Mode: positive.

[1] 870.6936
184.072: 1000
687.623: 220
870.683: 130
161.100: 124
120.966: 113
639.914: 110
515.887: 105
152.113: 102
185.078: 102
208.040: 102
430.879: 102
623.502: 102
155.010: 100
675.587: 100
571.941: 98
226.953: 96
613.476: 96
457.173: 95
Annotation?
Level 3: PC 42:2 | C50H96NO8P | [M+H]+. Observed at 517 s.
Fragment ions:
623.502 = C34H72O7P+
155.010 = C3H8O5P+

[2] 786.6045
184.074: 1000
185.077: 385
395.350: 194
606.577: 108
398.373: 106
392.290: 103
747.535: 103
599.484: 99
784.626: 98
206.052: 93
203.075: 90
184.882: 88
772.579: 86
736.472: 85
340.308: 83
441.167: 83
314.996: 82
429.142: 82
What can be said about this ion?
Lipid: PC 36:2 (C44H84NO8P, [M+H]+). Observed at 527 s.
Fragment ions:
395.350 = C25H47O3+
392.290 = C24H40O4+•
184.074 = C5H15NO4P+

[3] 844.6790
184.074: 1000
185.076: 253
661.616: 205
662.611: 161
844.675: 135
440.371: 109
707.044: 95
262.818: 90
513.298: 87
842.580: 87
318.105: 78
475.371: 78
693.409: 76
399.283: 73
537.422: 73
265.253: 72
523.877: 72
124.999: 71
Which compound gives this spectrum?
phosphatidylcholine; PC 40:1; C48H94NO8P; [M+H]+. Observed at 533 s.
Fragment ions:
844.675 = C48H95NO8P+ precursor
265.253 = C18H33O+
184.074 = C5H15NO4P+
124.999 = C2H6O4P+

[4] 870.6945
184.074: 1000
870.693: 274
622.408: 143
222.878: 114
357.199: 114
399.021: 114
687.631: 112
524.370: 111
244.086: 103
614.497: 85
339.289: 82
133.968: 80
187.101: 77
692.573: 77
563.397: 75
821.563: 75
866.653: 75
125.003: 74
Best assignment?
Lipid: PC 42:2 (C50H96NO8P, [M+H]+). Observed at 535 s.
Fragment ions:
870.693 = C50H97NO8P+ precursor
692.573 = C42H79NO4P+
687.631 = C45H83O4+
524.370 = C26H55NO7P+
339.289 = C21H39O3+
244.086 = C11H17O4P+•

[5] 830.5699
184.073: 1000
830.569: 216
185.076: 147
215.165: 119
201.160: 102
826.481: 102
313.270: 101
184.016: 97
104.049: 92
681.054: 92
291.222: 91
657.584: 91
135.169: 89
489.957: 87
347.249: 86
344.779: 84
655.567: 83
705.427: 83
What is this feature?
Ion formula C48H81NO8P+; adduct and structure open. Likely class: Glycerophospholipids. Observed at 553 s.
Fragment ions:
830.569 = C48H81NO8P+ precursor
657.584 = C43H77O4+
655.567 = C43H75O4+
215.165 = C12H23O3+
184.073 = C5H15NO4P+
184.016 = C7H7NO3P+
104.049 = C7H6N+

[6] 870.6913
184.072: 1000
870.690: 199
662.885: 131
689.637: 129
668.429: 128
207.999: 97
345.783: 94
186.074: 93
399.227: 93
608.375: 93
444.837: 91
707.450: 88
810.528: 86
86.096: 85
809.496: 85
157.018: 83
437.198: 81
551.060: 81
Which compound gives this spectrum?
[M+H]+ of PC 42:2, C50H96NO8P (rule-based lipid annotation). Observed at 554 s.
Fragment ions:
870.690 = C50H97NO8P+ precursor
184.072 = C9H12O4+•
86.096 = C5H12N+

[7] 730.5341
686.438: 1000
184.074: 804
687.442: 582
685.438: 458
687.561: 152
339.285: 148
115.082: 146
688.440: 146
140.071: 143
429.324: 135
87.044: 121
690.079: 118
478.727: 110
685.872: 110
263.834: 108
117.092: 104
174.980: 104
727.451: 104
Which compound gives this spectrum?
phosphatidylcholine; PC 32:2; C40H76NO8P; [M+H]+. Observed at 602 s.
Fragment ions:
184.074 = C5H15NO4P+
140.071 = C7H10NO2+
87.044 = C4H7O2+

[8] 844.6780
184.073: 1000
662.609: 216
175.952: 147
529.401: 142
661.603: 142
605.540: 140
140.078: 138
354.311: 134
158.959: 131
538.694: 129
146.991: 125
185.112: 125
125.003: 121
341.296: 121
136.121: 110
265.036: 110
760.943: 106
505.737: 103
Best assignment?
Lipid: PC 40:1 (C48H94NO8P, [M+H]+). Only the total of carbons and double bonds is known. Observed at 800 s.
Fragment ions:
662.609 = C42H80NO4+
529.401 = C30H58O5P+
184.073 = C5H15NO4P+

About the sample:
MS platform: maXis
Study design: Untargeted metabolomics of duodenum tissue from germ-free and specific-pathogen-free mice to see how the gut microbiota shapes the small-intestine metabolome, including bile acids. Several animals per group, with QC mixes and blanks.
Preparation in this study: Frozen duodenum extracted with methanol-water (7:3); reverse-phase C18 LC-MS on a Bruker maXis impact HD, electrospray positive mode.
Run type: pooled QC
Method: C18 reverse phase, ESI positive, maXis impact HD
Data set: GF vs. SPF Mouse Duodenum
Accession: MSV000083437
